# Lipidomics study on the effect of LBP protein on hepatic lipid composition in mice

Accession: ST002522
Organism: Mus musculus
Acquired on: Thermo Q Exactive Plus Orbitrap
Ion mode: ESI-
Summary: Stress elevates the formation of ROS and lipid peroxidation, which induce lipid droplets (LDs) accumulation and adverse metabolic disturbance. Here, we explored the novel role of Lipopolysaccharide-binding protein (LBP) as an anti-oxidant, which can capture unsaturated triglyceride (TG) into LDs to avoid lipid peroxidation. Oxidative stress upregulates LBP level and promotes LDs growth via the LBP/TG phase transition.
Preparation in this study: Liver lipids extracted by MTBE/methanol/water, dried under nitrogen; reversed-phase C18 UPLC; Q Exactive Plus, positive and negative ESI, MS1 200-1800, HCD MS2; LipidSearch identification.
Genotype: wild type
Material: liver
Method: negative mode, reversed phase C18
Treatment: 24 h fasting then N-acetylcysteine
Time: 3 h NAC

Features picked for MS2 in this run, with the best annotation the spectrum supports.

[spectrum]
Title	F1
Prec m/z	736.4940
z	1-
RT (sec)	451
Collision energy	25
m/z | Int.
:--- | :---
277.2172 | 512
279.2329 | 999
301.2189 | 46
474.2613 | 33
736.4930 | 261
[M-H]- of PE 18:2_18:3, C41H72NO8P (rule-based lipid annotation).
Peak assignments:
  277.2172 C18H29O2-
  279.2329 C18H31O2-
  736.4930 C41H71NO8P- (precursor)

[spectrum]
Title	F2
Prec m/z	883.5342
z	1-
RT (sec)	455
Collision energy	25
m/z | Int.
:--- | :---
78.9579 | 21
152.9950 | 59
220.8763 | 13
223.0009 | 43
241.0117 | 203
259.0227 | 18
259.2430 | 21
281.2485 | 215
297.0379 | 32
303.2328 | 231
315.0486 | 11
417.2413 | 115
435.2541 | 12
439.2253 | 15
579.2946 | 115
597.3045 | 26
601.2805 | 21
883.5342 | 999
Fragments are those of a phosphatidylinositol. Mass fits PI 18:1_20:4, C47H81O13P, as [M-H]-.
Peak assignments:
  152.9950 C3H6O5P-
  223.0009 C6H8O7P-
  241.0117 C6H10O8P-
  259.0227 C6H12O9P-
  259.2430 C19H31-
  281.2485 C18H33O2-
  297.0379 C9H14O9P-
  303.2328 C20H31O2-
  315.0486 C9H16O10P-
  417.2413 C21H38O6P-
  435.2541 C28H35O4-
  439.2253 C23H36O6P-
  579.2946 C27H48O11P-
  597.3045 C27H50O12P-
  883.5342 C47H80O13P- (precursor)

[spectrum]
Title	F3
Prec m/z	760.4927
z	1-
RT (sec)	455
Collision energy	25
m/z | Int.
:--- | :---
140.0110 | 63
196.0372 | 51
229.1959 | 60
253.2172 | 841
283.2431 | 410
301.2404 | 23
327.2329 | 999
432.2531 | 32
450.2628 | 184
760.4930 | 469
phosphatidylethanolamine; PE 16:1_22:6; C43H72NO8P; [M-H]-. Chain lengths come from the fragments; sn-positions and double-bond positions are open.
Peak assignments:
  140.0110 C2H7NO4P-
  196.0372 C5H11NO5P-
  229.1959 C17H25-
  253.2172 C16H29O2-
  283.2431 C21H31-
  327.2329 C22H31O2-
  450.2628 C21H41NO7P-
  760.4930 C43H71NO8P- (precursor)

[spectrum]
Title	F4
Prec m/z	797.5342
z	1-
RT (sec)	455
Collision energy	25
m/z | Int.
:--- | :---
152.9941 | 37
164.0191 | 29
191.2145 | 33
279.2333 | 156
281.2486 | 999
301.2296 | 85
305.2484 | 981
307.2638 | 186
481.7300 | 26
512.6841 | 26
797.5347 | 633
C44H78O10P-; most likely C44H79O10P as [M-H]-. No structure assigned.
Peak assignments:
  279.2333 C18H31O2-
  281.2486 C18H33O2-
  305.2484 C20H33O2-
  307.2638 C20H35O2-
  797.5347 C44H78O10P- (precursor)

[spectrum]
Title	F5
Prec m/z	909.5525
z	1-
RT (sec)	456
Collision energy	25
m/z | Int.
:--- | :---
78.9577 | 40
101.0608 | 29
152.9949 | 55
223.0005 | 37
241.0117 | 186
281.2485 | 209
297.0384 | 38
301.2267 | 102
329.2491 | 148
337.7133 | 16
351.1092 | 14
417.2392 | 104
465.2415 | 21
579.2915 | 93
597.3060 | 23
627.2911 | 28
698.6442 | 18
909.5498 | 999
Head-group and chain ions give phosphatidylinositol: PI 18:1_22:5, C49H83O13P, [M-H]-. Chain lengths come from the fragments; sn-positions and double-bond positions are open.
Peak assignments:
  101.0608 C5H9O2-
  152.9949 C3H6O5P-
  223.0005 C6H8O7P-
  241.0117 C6H10O8P-
  281.2485 C18H33O2-
  297.0384 C9H14O9P-
  329.2491 C22H33O2-
  351.1092 C17H19O8-
  465.2415 C25H38O6P-
  909.5498 C49H82O13P- (precursor)

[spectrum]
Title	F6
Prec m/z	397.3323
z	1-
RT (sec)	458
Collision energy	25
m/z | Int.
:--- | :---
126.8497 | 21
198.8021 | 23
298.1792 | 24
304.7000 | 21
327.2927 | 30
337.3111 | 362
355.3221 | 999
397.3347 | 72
Composition C24H45O4-; not identified further.
Peak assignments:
  337.3111 C22H41O2- (loss of C2H4O2)
  355.3221 C22H43O3- (loss of C2H2O)
  397.3347 C24H45O4- (precursor)

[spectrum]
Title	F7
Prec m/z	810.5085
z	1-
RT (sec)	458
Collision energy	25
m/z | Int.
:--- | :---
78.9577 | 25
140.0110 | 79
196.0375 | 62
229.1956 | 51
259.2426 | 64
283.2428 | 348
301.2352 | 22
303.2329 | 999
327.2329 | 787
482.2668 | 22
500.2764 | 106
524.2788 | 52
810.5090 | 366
Head-group and chain ions give phosphatidylethanolamine: PE 20:4_22:6, C47H74NO8P, [M-H]-.
Peak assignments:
  140.0110 C2H7NO4P-
  196.0375 C5H11NO5P-
  229.1956 C17H25-
  259.2426 C19H31-
  283.2428 C21H31-
  303.2329 C20H31O2-
  327.2329 C22H31O2-
  500.2764 C25H43NO7P-
  524.2788 C27H43NO7P-
  810.5090 C47H73NO8P- (precursor)

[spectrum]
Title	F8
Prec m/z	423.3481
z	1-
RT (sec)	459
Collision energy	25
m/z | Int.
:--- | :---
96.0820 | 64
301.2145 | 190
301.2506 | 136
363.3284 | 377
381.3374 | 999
Composition C26H47O4-; not identified further.
Peak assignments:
  381.3374 C24H45O3- (loss of C2H2O)

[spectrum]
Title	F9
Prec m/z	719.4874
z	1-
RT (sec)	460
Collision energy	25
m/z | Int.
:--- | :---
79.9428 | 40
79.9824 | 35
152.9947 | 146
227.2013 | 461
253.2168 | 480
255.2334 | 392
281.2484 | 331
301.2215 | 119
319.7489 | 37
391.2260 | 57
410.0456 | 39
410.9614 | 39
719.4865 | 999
Level 3: PG 32:1 | C38H73O10P | [M-H]-.
Peak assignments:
  152.9947 C3H6O5P-
  227.2013 C14H27O2-
  253.2168 C16H29O2-
  255.2334 C16H31O2-
  281.2484 C18H33O2-
  391.2260 C19H36O6P-
  719.4865 C38H72O10P- (precursor)

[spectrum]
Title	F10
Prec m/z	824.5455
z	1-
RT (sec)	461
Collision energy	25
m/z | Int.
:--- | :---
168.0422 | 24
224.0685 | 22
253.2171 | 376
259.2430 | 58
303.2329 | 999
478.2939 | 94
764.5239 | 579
Lipid: PC 16:1_20:4 (C44H78NO8P, [M+HCOO]-). Chain lengths come from the fragments; sn-positions and double-bond positions are open.
Peak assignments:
  253.2171 C16H29O2-
  259.2430 C19H31-
  303.2329 C20H31O2-
  478.2939 C23H45NO7P-
  764.5239 C43H75NO8P- (loss of C2H4O2)

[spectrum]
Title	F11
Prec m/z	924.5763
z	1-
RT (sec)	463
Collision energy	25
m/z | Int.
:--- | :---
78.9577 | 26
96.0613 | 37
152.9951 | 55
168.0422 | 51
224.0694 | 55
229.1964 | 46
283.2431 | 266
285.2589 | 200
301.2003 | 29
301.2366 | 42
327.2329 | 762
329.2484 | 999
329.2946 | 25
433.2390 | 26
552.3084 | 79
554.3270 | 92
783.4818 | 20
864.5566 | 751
[M+HCOO]- of PC 22:5_22:6, C52H82NO8P (rule-based lipid annotation).
Peak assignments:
  152.9951 C3H6O5P-
  168.0422 C4H11NO4P-
  224.0694 C7H15NO5P-
  229.1964 C17H25-
  283.2431 C21H31-
  285.2589 C21H33-
  327.2329 C22H31O2-
  329.2484 C22H33O2-
  552.3084 C29H47NO7P-
  554.3270 C36H44NO4-
  864.5566 C51H79NO8P- (loss of C2H4O2)

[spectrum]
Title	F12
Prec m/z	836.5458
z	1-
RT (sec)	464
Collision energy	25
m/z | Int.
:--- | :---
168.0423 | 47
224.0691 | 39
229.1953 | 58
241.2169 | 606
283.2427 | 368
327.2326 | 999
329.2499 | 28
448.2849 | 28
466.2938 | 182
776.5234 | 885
Lipid: PC 15:0_22:6 (C45H78NO8P, [M+HCOO]-).
Peak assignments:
  168.0423 C4H11NO4P-
  229.1953 C17H25-
  241.2169 C15H29O2-
  283.2427 C21H31-
  327.2326 C22H31O2-
  466.2938 C22H45NO7P-
  776.5234 C44H75NO8P- (loss of C2H4O2)

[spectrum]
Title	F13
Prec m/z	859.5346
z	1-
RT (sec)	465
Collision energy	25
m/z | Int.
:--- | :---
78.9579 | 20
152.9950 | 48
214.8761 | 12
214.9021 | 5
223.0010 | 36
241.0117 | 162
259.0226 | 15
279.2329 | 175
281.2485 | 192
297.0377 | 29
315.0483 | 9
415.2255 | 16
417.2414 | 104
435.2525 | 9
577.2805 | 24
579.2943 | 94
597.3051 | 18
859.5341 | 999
Level 3: PI 18:1_18:2 | C45H81O13P | [M-H]-.
Peak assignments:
  152.9950 C3H6O5P-
  223.0010 C6H8O7P-
  241.0117 C6H10O8P-
  259.0226 C6H12O9P-
  279.2329 C18H31O2-
  281.2485 C18H33O2-
  297.0377 C9H14O9P-
  315.0483 C9H16O10P-
  415.2255 C21H36O6P-
  417.2414 C21H38O6P-
  579.2943 C27H48O11P-
  597.3051 C27H50O12P-
  859.5341 C45H80O13P- (precursor)

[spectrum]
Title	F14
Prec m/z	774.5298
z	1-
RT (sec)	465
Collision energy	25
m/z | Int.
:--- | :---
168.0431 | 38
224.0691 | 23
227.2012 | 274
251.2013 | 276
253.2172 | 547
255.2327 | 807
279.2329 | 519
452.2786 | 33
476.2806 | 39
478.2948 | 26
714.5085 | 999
Level 3: PC 32:2 | C40H76NO8P | [M+HCOO]-.
Peak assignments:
  227.2012 C14H27O2-
  251.2013 C16H27O2-
  253.2172 C16H29O2-
  255.2327 C16H31O2-
  279.2329 C18H31O2-
  714.5085 C39H73NO8P- (loss of C2H4O2)

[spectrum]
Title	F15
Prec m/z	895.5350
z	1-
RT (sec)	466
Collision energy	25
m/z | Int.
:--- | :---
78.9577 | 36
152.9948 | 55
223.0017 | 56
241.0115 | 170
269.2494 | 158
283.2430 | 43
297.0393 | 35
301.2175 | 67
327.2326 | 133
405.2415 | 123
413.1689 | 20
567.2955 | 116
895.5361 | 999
[M-H]- of PI 17:0_22:6, C48H81O13P (rule-based lipid annotation).
Peak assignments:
  152.9948 C3H6O5P-
  223.0017 C6H8O7P-
  241.0115 C6H10O8P-
  283.2430 C21H31-
  297.0393 C16H9O6-
  301.2175 C20H29O2-
  327.2326 C22H31O2-
  405.2415 C20H38O6P-
  895.5361 C48H80O13P- (precursor)

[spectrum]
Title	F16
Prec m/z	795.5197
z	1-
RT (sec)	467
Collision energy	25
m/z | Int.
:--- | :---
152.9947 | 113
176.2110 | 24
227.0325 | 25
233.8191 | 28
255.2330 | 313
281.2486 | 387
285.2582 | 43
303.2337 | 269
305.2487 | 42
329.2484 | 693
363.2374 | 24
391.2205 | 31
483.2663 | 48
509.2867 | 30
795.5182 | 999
[M-H]- of PG 38:5, C44H77O10P (rule-based lipid annotation).
Peak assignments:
  255.2330 C16H31O2-
  281.2486 C18H33O2-
  285.2582 C21H33-
  305.2487 C20H33O2-
  329.2484 C22H33O2-
  509.2867 C24H46O9P-
  795.5182 C44H76O10P- (precursor)

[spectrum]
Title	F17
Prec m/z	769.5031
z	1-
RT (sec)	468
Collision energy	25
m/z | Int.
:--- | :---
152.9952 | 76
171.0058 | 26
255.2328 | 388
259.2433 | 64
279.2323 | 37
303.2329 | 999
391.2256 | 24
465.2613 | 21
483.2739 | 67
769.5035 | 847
Fragments are those of a phosphatidylglycerol (or its isomer BMP). Mass fits PG 16:0_20:4, C42H75O10P, as [M-H]-.
Peak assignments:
  152.9952 C3H6O5P-
  255.2328 C16H31O2-
  259.2433 C19H31-
  303.2329 C20H31O2-
  769.5035 C42H74O10P- (precursor)

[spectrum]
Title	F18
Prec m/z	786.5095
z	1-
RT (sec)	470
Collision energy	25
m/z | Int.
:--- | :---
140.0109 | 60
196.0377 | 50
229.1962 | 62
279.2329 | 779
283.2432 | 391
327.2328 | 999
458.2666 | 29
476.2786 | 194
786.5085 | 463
PE 18:2_22:6, C45H74NO8P, [M-H]-; phosphatidylethanolamine by its class-specific fragments. Chain lengths come from the fragments; sn-positions and double-bond positions are open.
Peak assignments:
  140.0109 C2H7NO4P-
  196.0377 C5H11NO5P-
  229.1962 C17H25-
  279.2329 C18H31O2-
  283.2432 C21H31-
  327.2328 C22H31O2-
  476.2786 C23H43NO7P-
  786.5085 C45H73NO8P- (precursor)

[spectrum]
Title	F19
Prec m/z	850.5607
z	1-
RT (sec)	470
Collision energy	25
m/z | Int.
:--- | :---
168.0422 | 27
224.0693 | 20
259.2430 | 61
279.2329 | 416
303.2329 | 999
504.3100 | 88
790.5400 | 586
Level 3: PC 18:2_20:4 | C46H80NO8P | [M+HCOO]-.
Peak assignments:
  259.2430 C19H31-
  279.2329 C18H31O2-
  303.2329 C20H31O2-
  504.3100 C25H47NO7P-
  790.5400 C45H77NO8P- (loss of C2H4O2)

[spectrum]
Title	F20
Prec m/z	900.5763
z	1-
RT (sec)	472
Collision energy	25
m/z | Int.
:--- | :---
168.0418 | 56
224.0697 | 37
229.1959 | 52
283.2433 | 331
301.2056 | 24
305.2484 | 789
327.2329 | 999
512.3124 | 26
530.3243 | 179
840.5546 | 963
Lipid: PC 20:3_22:6 (C50H82NO8P, [M+HCOO]-).
Peak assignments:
  229.1959 C17H25-
  283.2433 C21H31-
  305.2484 C20H33O2-
  327.2329 C22H31O2-
  530.3243 C27H49NO7P-
  840.5546 C49H79NO8P- (loss of C2H4O2)
